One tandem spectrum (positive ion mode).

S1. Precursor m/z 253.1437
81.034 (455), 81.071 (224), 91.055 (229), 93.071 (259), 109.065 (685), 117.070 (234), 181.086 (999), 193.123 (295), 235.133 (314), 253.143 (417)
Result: Composition C14H21O4+; not identified further. Estimated probability 1.00. Retention 8.6 min.
Assigned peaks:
253.143 = precursor
193.123 = C12H17O2+ (loss of C2H4O2)
181.086 = C10H13O3+ (loss of C4H8O)
117.070 = C9H9+
109.065 = C7H9O+
93.071 = C7H9+
91.055 = C7H7+
81.071 = C6H9+
81.034 = C5H5O+

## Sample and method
Species: Cyrtopodium glutiniferum
Instrument: Q Exactive Plus
Preparation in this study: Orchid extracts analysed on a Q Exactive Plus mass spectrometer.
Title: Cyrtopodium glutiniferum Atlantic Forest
